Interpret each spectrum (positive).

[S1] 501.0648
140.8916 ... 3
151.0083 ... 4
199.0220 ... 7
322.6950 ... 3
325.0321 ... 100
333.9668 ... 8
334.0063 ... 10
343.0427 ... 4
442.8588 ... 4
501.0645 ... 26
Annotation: Ion formula C21H18NaO13+; adduct and structure open. (p = 0.98). tR 290 s.

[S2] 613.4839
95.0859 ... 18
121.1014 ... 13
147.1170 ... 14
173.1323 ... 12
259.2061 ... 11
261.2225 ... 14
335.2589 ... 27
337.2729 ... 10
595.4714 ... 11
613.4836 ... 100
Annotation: Tentative composition C39H65O5+. tR 407 s.

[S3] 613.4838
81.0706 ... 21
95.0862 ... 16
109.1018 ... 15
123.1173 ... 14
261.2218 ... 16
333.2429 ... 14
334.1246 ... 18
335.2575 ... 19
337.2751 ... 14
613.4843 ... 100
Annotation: Likely formula C39H64O5 ([M+H]+, ion C39H65O5+). Likely class: Glycerolipids. (p = 0.90). tR 410 s.

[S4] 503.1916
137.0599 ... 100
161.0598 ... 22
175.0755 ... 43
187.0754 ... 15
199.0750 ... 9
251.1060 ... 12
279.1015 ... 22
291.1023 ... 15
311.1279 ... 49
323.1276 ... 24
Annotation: Assigned ions: 323.1276 C20H19O4+, 311.1279 C19H19O4+, 175.0755 C11H11O2+, 137.0599 C8H9O2+. Ion formula C26H31O10+; adduct and structure open. (p = 1.00). tR 263 s.

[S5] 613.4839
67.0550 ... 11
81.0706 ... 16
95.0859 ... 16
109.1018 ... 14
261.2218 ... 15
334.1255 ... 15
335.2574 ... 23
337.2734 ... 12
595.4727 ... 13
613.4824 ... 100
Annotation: Fragment formulas: 335.2574 C21H35O3+, 81.0706 C6H9+. Likely formula C39H64O5 ([M+H]+, ion C39H65O5+). Likely class: Glycerolipids. (p = 0.92). tR 418 s.

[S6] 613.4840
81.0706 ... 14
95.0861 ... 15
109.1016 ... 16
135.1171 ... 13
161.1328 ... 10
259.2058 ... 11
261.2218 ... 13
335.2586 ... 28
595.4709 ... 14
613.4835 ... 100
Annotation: Assigned ions: 335.2586 C21H35O3+, 109.1016 C8H13+, 95.0861 C7H11+. Likely formula C39H64O5 ([M+H]+, ion C39H65O5+). Likely class: Glycerolipids. (p = 0.94). tR 420 s.

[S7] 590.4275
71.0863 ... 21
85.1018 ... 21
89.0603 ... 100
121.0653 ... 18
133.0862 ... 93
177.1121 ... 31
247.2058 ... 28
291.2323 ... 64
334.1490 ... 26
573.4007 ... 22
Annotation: Assigned ions: 334.1490 C14H24NO8+, 291.2323 C19H31O2+, 247.2058 C17H27O+. Ion formula C31H60NO9+; adduct and structure open. Likely class: Phenol ethers. (p = 1.00). tR 422 s.

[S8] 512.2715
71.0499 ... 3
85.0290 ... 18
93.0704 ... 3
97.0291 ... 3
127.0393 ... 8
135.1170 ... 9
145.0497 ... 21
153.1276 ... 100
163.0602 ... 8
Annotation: Likely formula C22H38O12 ([M+NH4]+, ion C22H42NO12+). (p = 0.99). tR 256 s.

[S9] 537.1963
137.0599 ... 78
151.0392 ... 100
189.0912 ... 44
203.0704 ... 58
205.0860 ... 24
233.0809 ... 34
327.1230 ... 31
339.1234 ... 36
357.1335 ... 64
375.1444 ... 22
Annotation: Main product ions: 357.1335 C20H21O6+, 203.0704 C12H11O3+, 151.0392 C8H7O3+, 137.0599 C8H9O2+. Likely formula C26H32O12 ([M+H]+, ion C26H33O12+). Likely class: Lignan glycosides. (p = 0.99). tR 275 s.
Possible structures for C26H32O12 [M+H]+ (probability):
  1-Hydroxypinoresinol 1-O-glucoside, COc1cc(C2OCC3(OC4OC(CO)C(O)C(O)C4O)C(c4ccc(O)c(OC)c4)OCC23)ccc1O 22%
  COc1cc(C2OCC(C(=O)c3ccc(OC4OC(CO)C(O)C(O)C4O)c(OC)c3)C2CO)ccc1O 7%
  not listed 71%

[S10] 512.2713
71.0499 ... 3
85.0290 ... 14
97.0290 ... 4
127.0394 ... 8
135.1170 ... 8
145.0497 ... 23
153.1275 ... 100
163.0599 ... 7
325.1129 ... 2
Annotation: Main product ions: 153.1275 C10H17O+, 145.0497 C6H9O4+. Likely formula C22H38O12 ([M+NH4]+, ion C22H42NO12+). (p = 0.99). tR 257 s.

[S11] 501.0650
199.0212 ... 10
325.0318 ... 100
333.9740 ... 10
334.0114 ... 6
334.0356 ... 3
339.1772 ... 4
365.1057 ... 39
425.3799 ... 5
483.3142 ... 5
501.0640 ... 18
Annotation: Fragments: 325.0318 C15H10NaO7+, 199.0212 C6H8NaO6+. Likely formula C21H18O13 ([M+Na]+, ion C21H18NaO13+). (p = 0.97). tR 292 s.
Possible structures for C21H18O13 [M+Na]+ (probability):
  Quercetin-3-O-glucuronide, O=C(O)C1OC(Oc2c(-c3ccc(O)c(O)c3)oc3cc(O)cc(O)c3c2=O)C(O)C(O)C1O 16%
  O=C(O)C1OC(Oc2cc(O)cc3oc(-c4ccc(O)c(O)c4)c(O)c(=O)c23)C(O)C(O)C1O 6%
  not listed 78%

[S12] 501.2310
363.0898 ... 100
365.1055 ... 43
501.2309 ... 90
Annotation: Fragments: 365.1055 C12H22NaO11+, 363.0898 C12H20NaO11+. Likely formula C22H38O11 ([M+Na]+, ion C22H38NaO11+). (p = 0.99). tR 305 s.
Possible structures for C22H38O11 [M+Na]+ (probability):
  C=CC(C)(CCC=C(C)C)OC1OC(COC2OC(CO)C(O)C(O)C2O)C(O)C(O)C1O (in silico) 15%
  C=CC(C)(CCC=C(C)C)OC1OC(CO)C(OC2OC(CO)C(O)C(O)C2O)C(O)C1O 7%
  Jasminoside N, CC(C)=CCCC(C)=CCOC1OC(COC2OC(CO)C(O)C(O)C2O)C(O)C(O)C1O 5%
  not listed 73%

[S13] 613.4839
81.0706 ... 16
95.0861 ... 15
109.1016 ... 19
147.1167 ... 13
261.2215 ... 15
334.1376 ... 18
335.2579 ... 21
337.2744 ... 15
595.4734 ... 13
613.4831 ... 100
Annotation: Likely formula C39H64O5 ([M+H]+, ion C39H65O5+). Likely class: Glycerolipids. (p = 0.92). tR 420 s.

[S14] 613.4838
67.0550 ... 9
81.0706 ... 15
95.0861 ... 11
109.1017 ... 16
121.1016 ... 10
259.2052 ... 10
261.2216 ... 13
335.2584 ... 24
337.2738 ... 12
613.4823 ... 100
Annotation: Likely formula C39H64O5 ([M+H]+, ion C39H65O5+). Likely class: Glycerolipids. (p = 0.93). tR 422 s.

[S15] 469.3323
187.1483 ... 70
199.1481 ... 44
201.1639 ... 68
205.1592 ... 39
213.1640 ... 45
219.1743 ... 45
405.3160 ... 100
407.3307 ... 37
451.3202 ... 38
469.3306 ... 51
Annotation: Assigned ions: 405.3160 C29H41O+, 213.1640 C16H21+, 201.1639 C15H21+, 187.1483 C14H19+. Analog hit: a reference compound | C=C(C)C1CCC2(C(=O)O)CCC3(C)C(CCC4C5(C)CCC(=O)C(C)(C)C5C(O)CC43C)C12 | [M+H]+ | delta -2.0157 | -H2. Likely C30H44O4, observed as [M+H]+. The scaffold is a hypothesis. tR 415 s.

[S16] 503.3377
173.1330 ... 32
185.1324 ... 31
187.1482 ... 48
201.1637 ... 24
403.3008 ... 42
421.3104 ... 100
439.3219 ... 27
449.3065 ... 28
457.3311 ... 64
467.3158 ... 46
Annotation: Likely formula C30H46O6 ([M+H]+, ion C30H47O6+). (p = 0.89). tR 322 s.

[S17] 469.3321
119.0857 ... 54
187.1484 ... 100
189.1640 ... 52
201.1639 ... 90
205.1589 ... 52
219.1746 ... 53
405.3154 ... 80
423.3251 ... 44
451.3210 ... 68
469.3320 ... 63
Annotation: Level 3: related to the [M+H]+ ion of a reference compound, C=C(C)C1CCC2(C(=O)O)CCC3(C)C(CCC4C5(C)CCC(=O)C(C)(C)C5C(O)CC43C)C12, with -H2 (-2.0157 Da). Likely C30H44O4, observed as [M+H]+. Likely change: two fewer hydrogens (one more ring or double bond). The link is tentative. tR 283 s.

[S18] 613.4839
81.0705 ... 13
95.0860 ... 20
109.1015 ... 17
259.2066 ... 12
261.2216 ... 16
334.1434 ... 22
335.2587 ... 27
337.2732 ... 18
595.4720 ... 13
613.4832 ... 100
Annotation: Likely formula C39H64O5 ([M+H]+, ion C39H65O5+). Likely class: Glycerolipids. (p = 0.92). tR 417 s.

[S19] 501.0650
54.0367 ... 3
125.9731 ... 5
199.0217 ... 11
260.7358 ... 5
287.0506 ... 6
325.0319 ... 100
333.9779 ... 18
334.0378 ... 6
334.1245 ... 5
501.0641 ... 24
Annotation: Peaks explained: 325.0319 C15H10NaO7+, 199.0217 C6H8NaO6+. Likely formula C21H18O13 ([M+Na]+, ion C21H18NaO13+). (p = 0.96). tR 295 s.
Possible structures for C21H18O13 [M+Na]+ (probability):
  Quercetin-3-O-glucuronide, O=C(O)C1OC(Oc2c(-c3ccc(O)c(O)c3)oc3cc(O)cc(O)c3c2=O)C(O)C(O)C1O 16%
  O=C(O)C1OC(Oc2cc(O)cc3oc(-c4ccc(O)c(O)c4)c(O)c(=O)c23)C(O)C(O)C1O 6%
  not listed 78%

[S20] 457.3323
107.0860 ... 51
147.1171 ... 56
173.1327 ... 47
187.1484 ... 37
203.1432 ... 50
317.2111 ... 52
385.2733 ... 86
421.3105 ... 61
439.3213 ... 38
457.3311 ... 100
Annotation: Ion formula C29H45O4+; adduct and structure open. (p = 0.99). tR 322 s.

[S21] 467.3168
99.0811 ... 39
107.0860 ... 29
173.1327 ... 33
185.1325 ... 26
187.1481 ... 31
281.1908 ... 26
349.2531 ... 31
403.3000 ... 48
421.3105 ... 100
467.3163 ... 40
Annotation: Ion formula C30H43O4+; adduct and structure open. (p = 1.00). tR 323 s.

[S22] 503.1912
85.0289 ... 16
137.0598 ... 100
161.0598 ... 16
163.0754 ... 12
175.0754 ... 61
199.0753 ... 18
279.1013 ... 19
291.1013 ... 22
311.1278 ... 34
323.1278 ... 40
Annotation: Fragments: 175.0754 C11H11O2+, 137.0598 C8H9O2+. Ion formula C26H31O10+; adduct and structure open. (p = 1.00). tR 282 s.

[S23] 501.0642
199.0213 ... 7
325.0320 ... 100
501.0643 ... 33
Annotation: Ion formula C21H18NaO13+; adduct and structure open. (p = 0.99). tR 285 s.

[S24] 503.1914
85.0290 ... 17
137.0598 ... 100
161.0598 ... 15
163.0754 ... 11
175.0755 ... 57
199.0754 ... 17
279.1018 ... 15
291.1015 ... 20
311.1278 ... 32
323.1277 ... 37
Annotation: Main product ions: 175.0755 C11H11O2+, 137.0598 C8H9O2+. Ion formula C26H31O10+; adduct and structure open. (p = 1.00). tR 284 s.

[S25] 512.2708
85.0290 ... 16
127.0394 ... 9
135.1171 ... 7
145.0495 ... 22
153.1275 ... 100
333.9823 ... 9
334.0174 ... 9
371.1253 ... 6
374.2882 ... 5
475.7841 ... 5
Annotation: Likely formula C22H38O12 ([M+NH4]+, ion C22H42NO12+). (p = 0.94). tR 261 s.

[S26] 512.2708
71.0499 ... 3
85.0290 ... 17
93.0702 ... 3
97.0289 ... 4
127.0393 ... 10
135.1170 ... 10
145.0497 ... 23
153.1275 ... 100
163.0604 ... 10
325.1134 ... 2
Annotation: Main product ions: 153.1275 C10H17O+, 145.0497 C6H9O4+, 135.1170 C10H15+, 85.0290 C4H5O2+. Likely formula C22H38O12 ([M+NH4]+, ion C22H42NO12+). (p = 0.99). tR 260 s.

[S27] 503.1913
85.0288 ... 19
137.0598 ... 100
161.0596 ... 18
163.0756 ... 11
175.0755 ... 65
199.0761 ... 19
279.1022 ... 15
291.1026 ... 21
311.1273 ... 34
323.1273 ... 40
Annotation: Ion formula C26H31O10+; adduct and structure open. (p = 1.00). tR 285 s.

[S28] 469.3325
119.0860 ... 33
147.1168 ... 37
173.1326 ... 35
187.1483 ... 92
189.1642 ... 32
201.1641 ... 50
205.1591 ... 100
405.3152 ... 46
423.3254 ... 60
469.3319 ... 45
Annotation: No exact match. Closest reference: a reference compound, C=C(C)C1CCC2(C(=O)O)CCC3(C)C(CCC4C5(C)CCC(=O)C(C)(C)C5C(O)CC43C)C12 ([M+H]+ 471.3469), shifted by -2.0157 (-H2). Likely C30H44O4, observed as [M+H]+. The scaffold is a hypothesis. tR 314 s.

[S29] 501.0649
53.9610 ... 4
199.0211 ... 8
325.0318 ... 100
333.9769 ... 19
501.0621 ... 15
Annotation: Fragment formulas: 325.0318 C15H10NaO7+, 199.0211 C6H8NaO6+. Likely formula C21H18O13 ([M+Na]+, ion C21H18NaO13+). (p = 0.98). tR 297 s.
Possible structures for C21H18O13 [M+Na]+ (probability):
  Quercetin-3-O-glucuronide, O=C(O)C1OC(Oc2c(-c3ccc(O)c(O)c3)oc3cc(O)cc(O)c3c2=O)C(O)C(O)C1O 16%
  O=C(O)C1OC(Oc2cc(O)cc3oc(-c4ccc(O)c(O)c4)c(O)c(=O)c23)C(O)C(O)C1O 6%
  not listed 78%

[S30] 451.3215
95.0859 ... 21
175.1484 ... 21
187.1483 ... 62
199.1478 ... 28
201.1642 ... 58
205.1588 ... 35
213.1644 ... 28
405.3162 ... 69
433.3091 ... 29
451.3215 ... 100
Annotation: Ion formula C30H43O3+; adduct and structure open. Likely class: Prenol lipids. (p = 1.00). tR 302 s.

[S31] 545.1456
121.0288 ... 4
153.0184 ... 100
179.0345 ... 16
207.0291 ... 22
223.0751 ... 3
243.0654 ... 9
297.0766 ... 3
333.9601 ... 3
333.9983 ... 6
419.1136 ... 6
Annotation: Peaks explained: 207.0291 C10H7O5+, 153.0184 C7H5O4+. Likely formula C30H24O10 ([M+H]+, ion C30H25O10+). (p = 0.97). tR 312 s.

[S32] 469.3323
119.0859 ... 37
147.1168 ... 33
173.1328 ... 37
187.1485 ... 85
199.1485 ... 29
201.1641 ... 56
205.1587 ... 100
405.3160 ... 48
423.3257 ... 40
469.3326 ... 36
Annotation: Peaks explained: 205.1587 C14H21O+, 187.1485 C14H19+. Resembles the [M+H]+ spectrum of a known compound (C=C(C)C1CCC2(C(=O)O)CCC3(C)C(CCC4C5(C)CCC(=O)C(C)(C)C5C(O)CC43C)C12, m/z 471.3469); the precursor differs by -H2. So [M+H]+ of C30H44O4. Reads as two fewer hydrogens (one more ring or double bond). The scaffold is a hypothesis. tR 348 s.

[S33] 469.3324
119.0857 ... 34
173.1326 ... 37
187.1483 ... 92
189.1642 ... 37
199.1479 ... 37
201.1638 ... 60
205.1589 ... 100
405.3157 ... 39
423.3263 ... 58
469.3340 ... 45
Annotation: Assigned ions: 405.3157 C29H41O+, 205.1589 C14H21O+, 201.1638 C15H21+, 189.1642 C14H21+, 187.1483 C14H19+, 173.1326 C13H17+. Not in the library, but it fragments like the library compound (C=C(C)C1CCC2(C(=O)O)CCC3(C)C(CCC4C5(C)CCC(=O)C(C)(C)C5C(O)CC43C)C12) offset by -2.0157 = -H2. Likely C30H44O4, observed as [M+H]+. Treat the relationship as a lead only. tR 315 s.

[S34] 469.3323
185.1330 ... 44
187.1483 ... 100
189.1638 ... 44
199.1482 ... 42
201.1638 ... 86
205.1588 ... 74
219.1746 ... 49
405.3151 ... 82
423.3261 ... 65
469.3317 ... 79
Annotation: Fragments: 405.3151 C29H41O+, 205.1588 C14H21O+, 201.1638 C15H21+, 187.1483 C14H19+. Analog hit: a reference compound | C=C(C)C1CCC2(C(=O)O)CCC3(C)C(CCC4C5(C)CCC(=O)C(C)(C)C5C(O)CC43C)C12 | [M+H]+ | delta -2.0157 | -H2. Formula C30H44O4, [M+H]+. The formula is firmer than the structure. tR 302 s.

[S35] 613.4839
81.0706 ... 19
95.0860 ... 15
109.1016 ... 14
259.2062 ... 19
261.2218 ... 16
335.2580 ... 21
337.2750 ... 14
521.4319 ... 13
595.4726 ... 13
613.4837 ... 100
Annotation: Likely formula C39H64O5 ([M+H]+, ion C39H65O5+). Likely class: Glycerolipids. (p = 0.94). tR 422 s.

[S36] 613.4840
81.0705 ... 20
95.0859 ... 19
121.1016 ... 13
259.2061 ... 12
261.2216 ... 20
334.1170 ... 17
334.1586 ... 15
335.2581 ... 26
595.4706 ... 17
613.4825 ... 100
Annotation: Likely formula C39H64O5 ([M+H]+, ion C39H65O5+). Likely class: Glycerolipids. (p = 0.92). tR 416 s.

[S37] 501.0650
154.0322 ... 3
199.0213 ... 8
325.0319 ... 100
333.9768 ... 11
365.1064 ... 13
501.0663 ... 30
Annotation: Likely formula C21H18O13 ([M+Na]+, ion C21H18NaO13+). (p = 0.98). tR 293 s.
Possible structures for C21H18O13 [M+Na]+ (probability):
  Quercetin-3-O-glucuronide, O=C(O)C1OC(Oc2c(-c3ccc(O)c(O)c3)oc3cc(O)cc(O)c3c2=O)C(O)C(O)C1O 16%
  O=C(O)C1OC(Oc2cc(O)cc3oc(-c4ccc(O)c(O)c4)c(O)c(=O)c23)C(O)C(O)C1O 6%
  not listed 78%

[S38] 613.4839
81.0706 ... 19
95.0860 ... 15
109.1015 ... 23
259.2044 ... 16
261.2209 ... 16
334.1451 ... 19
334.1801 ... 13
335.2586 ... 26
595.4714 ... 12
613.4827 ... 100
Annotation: Likely formula C39H64O5 ([M+H]+, ion C39H65O5+). Likely class: Glycerolipids. (p = 0.92). tR 412 s.

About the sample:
Sample origin: Oenothera biennis
MS platform: Orbitrap Fusion
Material: flower
Setting: botanical garden, adult live plants
Dataset: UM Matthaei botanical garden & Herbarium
Tags: Plant peptides
